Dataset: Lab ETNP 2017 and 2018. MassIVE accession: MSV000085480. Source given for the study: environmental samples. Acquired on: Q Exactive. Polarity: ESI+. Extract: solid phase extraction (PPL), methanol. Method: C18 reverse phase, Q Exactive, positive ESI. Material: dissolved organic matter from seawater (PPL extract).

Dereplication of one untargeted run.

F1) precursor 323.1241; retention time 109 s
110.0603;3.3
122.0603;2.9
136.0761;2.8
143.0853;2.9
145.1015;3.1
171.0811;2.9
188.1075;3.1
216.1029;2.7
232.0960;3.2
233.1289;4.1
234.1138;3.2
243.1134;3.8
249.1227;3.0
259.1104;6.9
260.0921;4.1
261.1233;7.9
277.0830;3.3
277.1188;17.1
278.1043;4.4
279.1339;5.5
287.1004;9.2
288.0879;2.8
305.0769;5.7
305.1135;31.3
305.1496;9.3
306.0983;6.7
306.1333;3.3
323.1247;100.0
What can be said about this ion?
Composition C15H19N2O6+; not identified further. (p = 0.99).
Annotated peaks: 110.0603 C6H8NO+ | 122.0603 C7H8NO+ | 136.0761 C8H10NO+ | 143.0853 C11H11+ | 145.1015 C11H13+ | 171.0811 C12H11O+ | 188.1075 C12H14NO+ | 216.1029 C13H14NO2+ | 233.1289 C13H17N2O2+ | 243.1134 C14H15N2O2+ | 249.1227 C13H17N2O3+ | 260.0921 C14H14NO4+ | 261.1233 C14H17N2O3+ | 277.0830 C13H13N2O5+ | 277.1188 C14H17N2O4+ | 279.1339 C14H19N2O4+ | 305.1135 C15H17N2O5+ | 306.0983 C15H16NO6+ | 323.1247 precursor

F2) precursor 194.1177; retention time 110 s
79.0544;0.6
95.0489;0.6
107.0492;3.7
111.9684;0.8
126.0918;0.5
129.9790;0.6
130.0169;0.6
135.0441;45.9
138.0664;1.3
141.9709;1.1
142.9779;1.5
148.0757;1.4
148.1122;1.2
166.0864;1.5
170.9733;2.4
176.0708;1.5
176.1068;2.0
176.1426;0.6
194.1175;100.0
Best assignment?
Composition C11H16NO2+; not identified further. (p = 1.00).
Annotated peaks: 107.0492 C7H7O+ | 135.0441 C8H7O2+ | 176.1068 C11H14NO+ | 194.1175 precursor

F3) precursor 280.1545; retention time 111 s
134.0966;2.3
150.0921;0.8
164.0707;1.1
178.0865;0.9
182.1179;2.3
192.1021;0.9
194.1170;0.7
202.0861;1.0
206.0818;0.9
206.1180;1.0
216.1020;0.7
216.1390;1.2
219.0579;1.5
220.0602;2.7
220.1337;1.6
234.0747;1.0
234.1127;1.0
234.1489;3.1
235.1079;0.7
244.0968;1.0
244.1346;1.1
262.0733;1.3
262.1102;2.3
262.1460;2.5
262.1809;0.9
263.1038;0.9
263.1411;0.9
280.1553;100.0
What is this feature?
Composition C15H22NO4+; not identified further. (p = 0.98).
Annotated peaks: 134.0966 C9H12N+ | 150.0921 C9H12NO+ | 164.0707 C9H10NO2+ | 178.0865 C10H12NO2+ | 182.1179 C10H16NO2+ | 192.1021 C11H14NO2+ | 194.1170 C11H16NO2+ | 202.0861 C12H12NO2+ | 206.0818 C11H12NO3+ | 206.1180 C12H16NO2+ | 216.1020 C13H14NO2+ | 216.1390 C14H18NO+ | 220.1337 C13H18NO2+ | 234.1127 C13H16NO3+ | 234.1489 C14H20NO2+ | 280.1553 precursor

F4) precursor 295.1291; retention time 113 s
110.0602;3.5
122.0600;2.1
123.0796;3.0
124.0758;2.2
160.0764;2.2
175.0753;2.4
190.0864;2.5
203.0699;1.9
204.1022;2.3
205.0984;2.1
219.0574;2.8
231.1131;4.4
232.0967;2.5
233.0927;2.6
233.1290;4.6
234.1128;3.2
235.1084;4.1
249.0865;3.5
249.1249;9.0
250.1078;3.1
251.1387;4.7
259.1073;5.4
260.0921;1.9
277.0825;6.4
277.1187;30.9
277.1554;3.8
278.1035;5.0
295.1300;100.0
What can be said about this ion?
Composition C14H19N2O5+; not identified further. (p = 1.00).
Annotated peaks: 110.0602 C6H8NO+ | 122.0600 C7H8NO+ | 123.0796 C8H11O+ | 124.0758 C7H10NO+ | 160.0764 C10H10NO+ | 175.0753 C11H11O2+ | 190.0864 C11H12NO2+ | 203.0699 C12H11O3+ | 204.1022 C12H14NO2+ | 231.1131 C13H15N2O2+ | 232.0967 C13H14NO3+ | 233.0927 C12H13N2O3+ | 233.1290 C13H17N2O2+ | 234.1128 C13H16NO3+ | 235.1084 C12H15N2O3+ | 249.0865 C12H13N2O4+ | 250.1078 C13H16NO4+ | 251.1387 C13H19N2O3+ | 259.1073 C14H15N2O3+ | 260.0921 C14H14NO4+ | 277.1187 C14H17N2O4+ | 278.1035 C14H16NO5+ | 295.1300 precursor

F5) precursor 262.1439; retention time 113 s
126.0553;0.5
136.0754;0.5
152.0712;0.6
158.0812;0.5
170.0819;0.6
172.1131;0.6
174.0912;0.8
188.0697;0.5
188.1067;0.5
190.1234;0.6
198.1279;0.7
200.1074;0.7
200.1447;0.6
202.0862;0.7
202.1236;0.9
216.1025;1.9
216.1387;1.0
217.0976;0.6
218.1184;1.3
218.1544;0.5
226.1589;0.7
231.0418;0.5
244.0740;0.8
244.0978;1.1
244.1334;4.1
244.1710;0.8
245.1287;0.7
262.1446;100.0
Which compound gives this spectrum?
Composition C15H20NO3+; not identified further. (p = 0.99).
Candidates for C15H19NO3 [M+H]+, with the chance of each: CC1=C2C3OC(=O)C(C)C3CCC2(C)C=CC1=NO: 15% | not listed: 85%
Annotated peaks: 126.0553 C6H8NO2+ | 136.0754 C8H10NO+ | 152.0712 C8H10NO2+ | 158.0812 C7H12NO3+ | 170.0819 C8H12NO3+ | 172.1131 C12H14N+ | 174.0912 C11H12NO+ | 188.1067 C12H14NO+ | 190.1234 C12H16NO+ | 198.1279 C14H16N+ | 200.1074 C13H14NO+ | 202.0862 C12H12NO2+ | 202.1236 C13H16NO+ | 216.1025 C13H14NO2+ | 216.1387 C14H18NO+ | 218.1184 C13H16NO2+ | 218.1544 C14H20NO+ | 244.1334 C15H18NO2+ | 262.1446 precursor

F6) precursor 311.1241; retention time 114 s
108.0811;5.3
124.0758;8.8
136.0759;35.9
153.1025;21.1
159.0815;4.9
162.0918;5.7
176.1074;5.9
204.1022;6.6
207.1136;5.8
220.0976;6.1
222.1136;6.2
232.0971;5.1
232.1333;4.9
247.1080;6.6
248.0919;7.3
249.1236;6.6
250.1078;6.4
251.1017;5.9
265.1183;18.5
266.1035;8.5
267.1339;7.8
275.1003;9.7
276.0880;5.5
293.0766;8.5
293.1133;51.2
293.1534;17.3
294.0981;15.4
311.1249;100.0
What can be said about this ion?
Ion C14H19N2O6+, likely [M+H]+ of C14H18N2O6; structure open. (p = 0.72).
Annotated peaks: 108.0811 C7H10N+ | 124.0758 C7H10NO+ | 136.0759 C8H10NO+ | 153.1025 C8H13N2O+ | 159.0815 C11H11O+ | 162.0918 C10H12NO+ | 176.1074 C11H14NO+ | 204.1022 C12H14NO2+ | 207.1136 C11H15N2O2+ | 220.0976 C12H14NO3+ | 222.1136 C12H16NO3+ | 232.0971 C13H14NO3+ | 247.1080 C13H15N2O3+ | 248.0919 C13H14NO4+ | 249.1236 C13H17N2O3+ | 250.1078 C13H16NO4+ | 265.1183 C13H17N2O4+ | 266.1035 C13H16NO5+ | 267.1339 C13H19N2O4+ | 293.1133 C14H17N2O5+ | 294.0981 C14H16NO6+ | 311.1249 precursor

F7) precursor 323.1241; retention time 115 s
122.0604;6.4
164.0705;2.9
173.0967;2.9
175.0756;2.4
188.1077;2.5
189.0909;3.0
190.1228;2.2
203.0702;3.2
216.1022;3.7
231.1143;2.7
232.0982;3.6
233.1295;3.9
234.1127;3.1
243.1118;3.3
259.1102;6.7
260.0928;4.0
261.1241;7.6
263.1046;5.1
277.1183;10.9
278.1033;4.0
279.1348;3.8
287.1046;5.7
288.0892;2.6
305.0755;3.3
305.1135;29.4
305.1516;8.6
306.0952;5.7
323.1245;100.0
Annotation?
Composition C15H19N2O6+; not identified further. (p = 0.99).
Annotated peaks: 122.0604 C7H8NO+ | 164.0705 C9H10NO2+ | 173.0967 C12H13O+ | 175.0756 C11H11O2+ | 188.1077 C12H14NO+ | 189.0909 C12H13O2+ | 190.1228 C12H16NO+ | 203.0702 C12H11O3+ | 216.1022 C13H14NO2+ | 233.1295 C13H17N2O2+ | 234.1127 C13H16NO3+ | 260.0928 C14H14NO4+ | 261.1241 C14H17N2O3+ | 277.1183 C14H17N2O4+ | 278.1033 C14H16NO5+ | 279.1348 C14H19N2O4+ | 305.1135 C15H17N2O5+ | 323.1245 precursor

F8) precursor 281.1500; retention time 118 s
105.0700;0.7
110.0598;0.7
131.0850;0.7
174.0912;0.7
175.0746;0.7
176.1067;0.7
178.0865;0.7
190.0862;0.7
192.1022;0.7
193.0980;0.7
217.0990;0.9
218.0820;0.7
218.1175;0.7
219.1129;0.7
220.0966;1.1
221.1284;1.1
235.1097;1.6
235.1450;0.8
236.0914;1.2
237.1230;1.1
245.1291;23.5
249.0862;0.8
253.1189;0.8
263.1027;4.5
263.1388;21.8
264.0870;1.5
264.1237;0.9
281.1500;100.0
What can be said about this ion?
Composition C14H21N2O4+; not identified further. (p = 0.99).
Candidates for C14H20N2O4 [M+H]+, with the chance of each: NCCCC(NC(Cc1ccccc1)C(=O)O)C(=O)O: 16% | 2,5-bis(propylamino)terephthalic acid, CCCNc1cc(C(=O)O)c(NCCC)cc1C(=O)O: 9% | not listed: 75%
Annotated peaks: 220.0966 C12H14NO3+ | 221.1284 C12H17N2O2+ | 236.0914 C12H14NO4+ | 237.1230 C12H17N2O3+ | 245.1291 C14H17N2O2+ | 263.1388 C14H19N2O3+ | 281.1500 precursor

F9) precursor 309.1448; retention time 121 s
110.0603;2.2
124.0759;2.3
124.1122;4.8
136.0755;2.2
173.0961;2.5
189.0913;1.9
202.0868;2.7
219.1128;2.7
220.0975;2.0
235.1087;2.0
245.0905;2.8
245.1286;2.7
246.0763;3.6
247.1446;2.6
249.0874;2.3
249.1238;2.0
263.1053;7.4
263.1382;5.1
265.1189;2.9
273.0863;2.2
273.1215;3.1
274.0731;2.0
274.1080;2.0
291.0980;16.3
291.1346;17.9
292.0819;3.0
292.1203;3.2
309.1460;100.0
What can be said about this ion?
Composition C15H21N2O5+; not identified further. (p = 0.99).
Annotated peaks: 110.0603 C6H8NO+ | 124.0759 C7H10NO+ | 124.1122 C8H14N+ | 136.0755 C8H10NO+ | 173.0961 C12H13O+ | 189.0913 C12H13O2+ | 202.0868 C12H12NO2+ | 219.1128 C12H15N2O2+ | 220.0975 C12H14NO3+ | 235.1087 C12H15N2O3+ | 245.1286 C14H17N2O2+ | 246.0763 C13H12NO4+ | 247.1446 C14H19N2O2+ | 249.0874 C12H13N2O4+ | 249.1238 C13H17N2O3+ | 265.1189 C13H17N2O4+ | 274.1080 C15H16NO4+ | 291.1346 C15H19N2O4+ | 309.1460 precursor

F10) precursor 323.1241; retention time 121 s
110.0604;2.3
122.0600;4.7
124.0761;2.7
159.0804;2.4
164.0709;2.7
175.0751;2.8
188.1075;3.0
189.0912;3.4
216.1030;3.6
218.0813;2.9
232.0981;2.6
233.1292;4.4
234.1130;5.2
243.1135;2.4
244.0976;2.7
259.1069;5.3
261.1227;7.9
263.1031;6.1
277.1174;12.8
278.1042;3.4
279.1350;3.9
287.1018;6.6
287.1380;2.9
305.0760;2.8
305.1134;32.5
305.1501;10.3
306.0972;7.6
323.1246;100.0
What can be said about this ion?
Composition C15H19N2O6+; not identified further. (p = 0.99).
Annotated peaks: 110.0604 C6H8NO+ | 122.0600 C7H8NO+ | 124.0761 C7H10NO+ | 159.0804 C11H11O+ | 164.0709 C9H10NO2+ | 175.0751 C11H11O2+ | 188.1075 C12H14NO+ | 189.0912 C12H13O2+ | 216.1030 C13H14NO2+ | 218.0813 C12H12NO3+ | 233.1292 C13H17N2O2+ | 234.1130 C13H16NO3+ | 243.1135 C14H15N2O2+ | 244.0976 C14H14NO3+ | 261.1227 C14H17N2O3+ | 263.1031 C13H15N2O4+ | 279.1350 C14H19N2O4+ | 305.1134 C15H17N2O5+ | 306.0972 C15H16NO6+ | 323.1246 precursor

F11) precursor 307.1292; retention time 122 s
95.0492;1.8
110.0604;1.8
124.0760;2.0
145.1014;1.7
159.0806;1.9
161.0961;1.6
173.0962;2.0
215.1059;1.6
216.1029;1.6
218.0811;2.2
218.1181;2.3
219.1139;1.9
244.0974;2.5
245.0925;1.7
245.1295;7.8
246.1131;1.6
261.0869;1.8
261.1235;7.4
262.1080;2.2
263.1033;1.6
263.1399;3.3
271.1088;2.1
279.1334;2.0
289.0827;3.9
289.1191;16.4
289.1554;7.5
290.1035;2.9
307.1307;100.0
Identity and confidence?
Composition C15H19N2O5+; not identified further. (p = 1.00).
Annotated peaks: 95.0492 C6H7O+ | 110.0604 C6H8NO+ | 124.0760 C7H10NO+ | 145.1014 C11H13+ | 159.0806 C11H11O+ | 161.0961 C11H13O+ | 173.0962 C12H13O+ | 215.1059 C14H15O2+ | 216.1029 C13H14NO2+ | 218.0811 C12H12NO3+ | 218.1181 C13H16NO2+ | 219.1139 C12H15N2O2+ | 244.0974 C14H14NO3+ | 245.0925 C13H13N2O3+ | 245.1295 C14H17N2O2+ | 246.1131 C14H16NO3+ | 261.0869 C13H13N2O4+ | 261.1235 C14H17N2O3+ | 262.1080 C14H16NO4+ | 263.1033 C13H15N2O4+ | 263.1399 C14H19N2O3+ | 271.1088 C15H15N2O3+ | 279.1334 C14H19N2O4+ | 289.1191 C15H17N2O4+ | 290.1035 C15H16NO5+ | 307.1307 precursor

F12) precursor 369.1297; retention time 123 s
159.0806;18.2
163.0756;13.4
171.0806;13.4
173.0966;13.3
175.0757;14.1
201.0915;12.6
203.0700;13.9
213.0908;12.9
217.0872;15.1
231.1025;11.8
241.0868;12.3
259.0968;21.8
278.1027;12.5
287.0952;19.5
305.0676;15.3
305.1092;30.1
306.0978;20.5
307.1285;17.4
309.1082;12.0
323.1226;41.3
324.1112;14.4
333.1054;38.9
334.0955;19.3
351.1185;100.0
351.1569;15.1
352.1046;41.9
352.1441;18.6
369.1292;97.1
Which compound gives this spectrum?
Composition C16H21N2O8+; not identified further. (p = 0.94).
Annotated peaks: 159.0806 C11H11O+ | 163.0756 C10H11O2+ | 171.0806 C12H11O+ | 173.0966 C12H13O+ | 175.0757 C11H11O2+ | 201.0915 C13H13O2+ | 203.0700 C12H11O3+ | 213.0908 C14H13O2+ | 231.1025 C14H15O3+ | 241.0868 C15H13O3+ | 259.0968 C15H15O4+ | 278.1027 C14H16NO5+ | 306.0978 C15H16NO6+ | 307.1285 C15H19N2O5+ | 309.1082 C14H17N2O6+ | 351.1185 C16H19N2O7+ | 369.1292 precursor

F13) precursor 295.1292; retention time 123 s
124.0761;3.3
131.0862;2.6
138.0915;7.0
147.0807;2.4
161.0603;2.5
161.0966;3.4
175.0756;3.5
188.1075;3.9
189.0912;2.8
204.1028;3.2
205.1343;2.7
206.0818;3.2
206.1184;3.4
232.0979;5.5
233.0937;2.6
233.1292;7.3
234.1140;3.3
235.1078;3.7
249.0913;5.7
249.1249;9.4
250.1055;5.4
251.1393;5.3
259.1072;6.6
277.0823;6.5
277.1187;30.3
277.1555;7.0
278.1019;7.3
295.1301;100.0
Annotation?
Composition C14H19N2O5+; not identified further. (p = 1.00).
Annotated peaks: 124.0761 C7H10NO+ | 131.0862 C10H11+ | 138.0915 C8H12NO+ | 147.0807 C10H11O+ | 161.0603 C10H9O2+ | 161.0966 C11H13O+ | 175.0756 C11H11O2+ | 188.1075 C12H14NO+ | 189.0912 C12H13O2+ | 204.1028 C12H14NO2+ | 205.1343 C12H17N2O+ | 206.0818 C11H12NO3+ | 206.1184 C12H16NO2+ | 232.0979 C13H14NO3+ | 233.1292 C13H17N2O2+ | 235.1078 C12H15N2O3+ | 251.1393 C13H19N2O3+ | 259.1072 C14H15N2O3+ | 277.1187 C14H17N2O4+ | 278.1019 C14H16NO5+ | 295.1301 precursor

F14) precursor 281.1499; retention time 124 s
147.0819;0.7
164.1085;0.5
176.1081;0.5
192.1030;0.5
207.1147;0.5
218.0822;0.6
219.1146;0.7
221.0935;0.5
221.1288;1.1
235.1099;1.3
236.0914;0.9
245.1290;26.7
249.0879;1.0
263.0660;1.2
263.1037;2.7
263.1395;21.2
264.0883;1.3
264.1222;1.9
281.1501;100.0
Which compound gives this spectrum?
Composition C14H21N2O4+; not identified further. (p = 0.99).
Candidates for C14H20N2O4 [M+H]+, with the chance of each: NCCCC(NC(Cc1ccccc1)C(=O)O)C(=O)O: 16% | 2,5-bis(propylamino)terephthalic acid, CCCNc1cc(C(=O)O)c(NCCC)cc1C(=O)O: 9% | not listed: 75%
Annotated peaks: 245.1290 C14H17N2O2+ | 263.1395 C14H19N2O3+ | 281.1501 precursor

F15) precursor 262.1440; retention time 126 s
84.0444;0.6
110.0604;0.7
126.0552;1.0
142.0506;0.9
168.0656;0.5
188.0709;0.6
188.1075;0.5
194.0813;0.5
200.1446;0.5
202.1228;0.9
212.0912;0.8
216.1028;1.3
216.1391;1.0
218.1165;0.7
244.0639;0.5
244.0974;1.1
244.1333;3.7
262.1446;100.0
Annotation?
Composition C15H20NO3+; not identified further. (p = 1.00).
Annotated peaks: 84.0444 C4H6NO+ | 110.0604 C6H8NO+ | 126.0552 C6H8NO2+ | 142.0506 C6H8NO3+ | 168.0656 C8H10NO3+ | 188.0709 C11H10NO2+ | 188.1075 C12H14NO+ | 194.0813 C10H12NO3+ | 202.1228 C13H16NO+ | 216.1028 C13H14NO2+ | 216.1391 C14H18NO+ | 244.1333 C15H18NO2+ | 262.1446 precursor

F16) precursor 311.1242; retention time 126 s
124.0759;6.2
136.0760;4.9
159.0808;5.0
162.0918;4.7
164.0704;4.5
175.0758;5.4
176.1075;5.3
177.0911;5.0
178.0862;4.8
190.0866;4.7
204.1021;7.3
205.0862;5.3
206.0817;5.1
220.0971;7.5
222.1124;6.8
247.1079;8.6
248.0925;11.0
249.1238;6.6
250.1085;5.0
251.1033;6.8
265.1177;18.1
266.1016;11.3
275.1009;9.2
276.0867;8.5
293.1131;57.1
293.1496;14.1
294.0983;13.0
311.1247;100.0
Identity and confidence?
Ion C14H19N2O6+, likely [M+H]+ of C14H18N2O6; structure open. (p = 0.85).
Annotated peaks: 124.0759 C7H10NO+ | 136.0760 C8H10NO+ | 159.0808 C11H11O+ | 162.0918 C10H12NO+ | 164.0704 C9H10NO2+ | 175.0758 C11H11O2+ | 176.1075 C11H14NO+ | 177.0911 C11H13O2+ | 178.0862 C10H12NO2+ | 190.0866 C11H12NO2+ | 204.1021 C12H14NO2+ | 205.0862 C12H13O3+ | 206.0817 C11H12NO3+ | 220.0971 C12H14NO3+ | 222.1124 C12H16NO3+ | 247.1079 C13H15N2O3+ | 248.0925 C13H14NO4+ | 249.1238 C13H17N2O3+ | 250.1085 C13H16NO4+ | 251.1033 C12H15N2O4+ | 265.1177 C13H17N2O4+ | 266.1016 C13H16NO5+ | 276.0867 C14H14NO5+ | 293.1131 C14H17N2O5+ | 294.0983 C14H16NO6+ | 311.1247 precursor

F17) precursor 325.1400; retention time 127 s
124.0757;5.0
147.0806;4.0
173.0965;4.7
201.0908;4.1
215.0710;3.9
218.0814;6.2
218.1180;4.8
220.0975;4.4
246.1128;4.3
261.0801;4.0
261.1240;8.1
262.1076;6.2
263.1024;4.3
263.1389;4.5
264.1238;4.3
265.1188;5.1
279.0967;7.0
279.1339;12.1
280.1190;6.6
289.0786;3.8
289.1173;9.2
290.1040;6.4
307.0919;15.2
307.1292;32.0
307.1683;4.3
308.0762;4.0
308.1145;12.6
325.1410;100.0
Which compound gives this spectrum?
Composition C15H21N2O6+; not identified further. (p = 0.99).
Annotated peaks: 124.0757 C7H10NO+ | 147.0806 C10H11O+ | 173.0965 C12H13O+ | 201.0908 C13H13O2+ | 215.0710 C13H11O3+ | 218.0814 C12H12NO3+ | 218.1180 C13H16NO2+ | 220.0975 C12H14NO3+ | 246.1128 C14H16NO3+ | 261.1240 C14H17N2O3+ | 262.1076 C14H16NO4+ | 263.1024 C13H15N2O4+ | 263.1389 C14H19N2O3+ | 264.1238 C14H18NO4+ | 265.1188 C13H17N2O4+ | 279.1339 C14H19N2O4+ | 280.1190 C14H18NO5+ | 307.1292 C15H19N2O5+ | 325.1410 precursor

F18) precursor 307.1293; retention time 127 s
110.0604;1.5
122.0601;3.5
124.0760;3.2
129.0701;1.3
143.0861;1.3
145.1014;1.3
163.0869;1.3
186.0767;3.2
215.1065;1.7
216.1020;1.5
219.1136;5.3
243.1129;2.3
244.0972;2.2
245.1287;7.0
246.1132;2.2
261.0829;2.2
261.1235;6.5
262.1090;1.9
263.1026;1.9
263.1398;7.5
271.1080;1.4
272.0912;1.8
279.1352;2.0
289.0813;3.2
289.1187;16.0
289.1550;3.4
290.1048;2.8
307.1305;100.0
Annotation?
Composition C15H19N2O5+; not identified further. (p = 1.00).
Annotated peaks: 110.0604 C6H8NO+ | 122.0601 C7H8NO+ | 124.0760 C7H10NO+ | 129.0701 C10H9+ | 143.0861 C11H11+ | 145.1014 C11H13+ | 163.0869 C9H11N2O+ | 186.0767 C8H12NO4+ | 215.1065 C14H15O2+ | 216.1020 C13H14NO2+ | 219.1136 C12H15N2O2+ | 243.1129 C14H15N2O2+ | 244.0972 C14H14NO3+ | 245.1287 C14H17N2O2+ | 246.1132 C14H16NO3+ | 261.1235 C14H17N2O3+ | 263.1026 C13H15N2O4+ | 263.1398 C14H19N2O3+ | 271.1080 C15H15N2O3+ | 272.0912 C15H14NO4+ | 289.1187 C15H17N2O4+ | 307.1305 precursor

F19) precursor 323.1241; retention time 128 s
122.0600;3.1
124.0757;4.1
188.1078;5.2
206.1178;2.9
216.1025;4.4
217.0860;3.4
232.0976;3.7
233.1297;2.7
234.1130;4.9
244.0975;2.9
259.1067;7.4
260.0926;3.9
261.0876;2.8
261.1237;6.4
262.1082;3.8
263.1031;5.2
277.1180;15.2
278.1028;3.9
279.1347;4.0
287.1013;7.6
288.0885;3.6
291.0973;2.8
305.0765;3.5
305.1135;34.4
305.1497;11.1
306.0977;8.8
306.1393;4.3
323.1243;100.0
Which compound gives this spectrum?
Composition C15H19N2O6+; not identified further. (p = 0.99).
Annotated peaks: 122.0600 C7H8NO+ | 124.0757 C7H10NO+ | 188.1078 C12H14NO+ | 206.1178 C12H16NO2+ | 216.1025 C13H14NO2+ | 217.0860 C13H13O3+ | 232.0976 C13H14NO3+ | 234.1130 C13H16NO3+ | 244.0975 C14H14NO3+ | 260.0926 C14H14NO4+ | 261.0876 C13H13N2O4+ | 261.1237 C14H17N2O3+ | 262.1082 C14H16NO4+ | 263.1031 C13H15N2O4+ | 277.1180 C14H17N2O4+ | 278.1028 C14H16NO5+ | 279.1347 C14H19N2O4+ | 291.0973 C14H15N2O5+ | 305.1135 C15H17N2O5+ | 306.0977 C15H16NO6+ | 323.1243 precursor

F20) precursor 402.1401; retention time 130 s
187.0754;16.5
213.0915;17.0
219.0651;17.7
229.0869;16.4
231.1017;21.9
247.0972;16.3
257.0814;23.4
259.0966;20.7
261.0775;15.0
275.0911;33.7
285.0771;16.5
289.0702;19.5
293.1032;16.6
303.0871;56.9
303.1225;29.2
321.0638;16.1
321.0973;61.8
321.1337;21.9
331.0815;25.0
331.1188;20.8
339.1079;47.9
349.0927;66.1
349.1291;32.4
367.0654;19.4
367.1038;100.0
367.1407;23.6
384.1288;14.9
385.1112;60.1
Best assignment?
Ion C17H24NO10+, likely [M+NH4]+ of C17H20O10; structure open. (p = 0.97).
Annotated peaks: 187.0754 C12H11O2+ | 213.0915 C14H13O2+ | 219.0651 C12H11O4+ | 229.0869 C14H13O3+ | 231.1017 C14H15O3+ | 247.0972 C14H15O4+ | 257.0814 C15H13O4+ | 259.0966 C15H15O4+ | 275.0911 C15H15O5+ | 289.0702 C15H13O6+ | 293.1032 C15H17O6+ | 303.0871 C16H15O6+ | 321.0973 C16H17O7+ | 331.0815 C17H15O7+ | 339.1079 C16H19O8+ | 349.0927 C17H17O8+ | 367.1038 C17H19O9+ | 384.1288 C17H22NO9+

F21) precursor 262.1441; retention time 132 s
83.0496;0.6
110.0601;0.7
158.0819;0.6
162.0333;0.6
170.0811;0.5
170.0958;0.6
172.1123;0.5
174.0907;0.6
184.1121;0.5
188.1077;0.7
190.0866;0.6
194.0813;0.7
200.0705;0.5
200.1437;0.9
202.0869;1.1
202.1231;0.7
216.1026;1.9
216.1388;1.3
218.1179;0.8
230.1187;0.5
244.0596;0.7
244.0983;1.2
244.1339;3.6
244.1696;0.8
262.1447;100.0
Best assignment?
Composition C15H20NO3+; not identified further. (p = 0.98).
Candidates for C15H19NO3 [M+H]+, with the chance of each: CC1=C2C3OC(=O)C(C)C3CCC2(C)C=CC1=NO: 44% | CC1=C2CC34OC3(C)CC3NC34C(C)CC2OC1=O: 11% | Cocculolidine, COC1CC=C2CCN3CCC4=C(C(=O)OC4)C23C1: 5% | O=C1CC2=C(CCN3C(=O)CC4CCCCC243)CO1: 4% | not listed: 36%
Annotated peaks: 83.0496 C5H7O+ | 110.0601 C6H8NO+ | 158.0819 C7H12NO3+ | 170.0811 C8H12NO3+ | 170.0958 C12H12N+ | 172.1123 C12H14N+ | 174.0907 C11H12NO+ | 184.1121 C13H14N+ | 188.1077 C12H14NO+ | 190.0866 C11H12NO2+ | 194.0813 C10H12NO3+ | 200.0705 C12H10NO2+ | 200.1437 C14H18N+ | 202.0869 C12H12NO2+ | 202.1231 C13H16NO+ | 216.1026 C13H14NO2+ | 216.1388 C14H18NO+ | 218.1179 C13H16NO2+ | 230.1187 C14H16NO2+ | 244.1339 C15H18NO2+ | 262.1447 precursor

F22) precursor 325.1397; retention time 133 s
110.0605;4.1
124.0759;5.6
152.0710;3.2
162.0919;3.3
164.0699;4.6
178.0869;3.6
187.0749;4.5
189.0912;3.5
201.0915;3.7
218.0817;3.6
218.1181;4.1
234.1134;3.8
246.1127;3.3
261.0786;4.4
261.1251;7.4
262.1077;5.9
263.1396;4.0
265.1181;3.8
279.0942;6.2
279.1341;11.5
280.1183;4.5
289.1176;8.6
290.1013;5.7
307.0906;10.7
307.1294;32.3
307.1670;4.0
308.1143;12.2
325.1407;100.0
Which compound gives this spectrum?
Composition C15H21N2O6+; not identified further. (p = 0.99).
Annotated peaks: 110.0605 C6H8NO+ | 124.0759 C7H10NO+ | 152.0710 C8H10NO2+ | 162.0919 C10H12NO+ | 164.0699 C9H10NO2+ | 178.0869 C10H12NO2+ | 187.0749 C12H11O2+ | 189.0912 C12H13O2+ | 201.0915 C13H13O2+ | 218.0817 C12H12NO3+ | 218.1181 C13H16NO2+ | 234.1134 C13H16NO3+ | 246.1127 C14H16NO3+ | 262.1077 C14H16NO4+ | 263.1396 C14H19N2O3+ | 265.1181 C13H17N2O4+ | 279.1341 C14H19N2O4+ | 280.1183 C14H18NO5+ | 289.1176 C15H17N2O4+ | 307.1294 C15H19N2O5+ | 325.1407 precursor
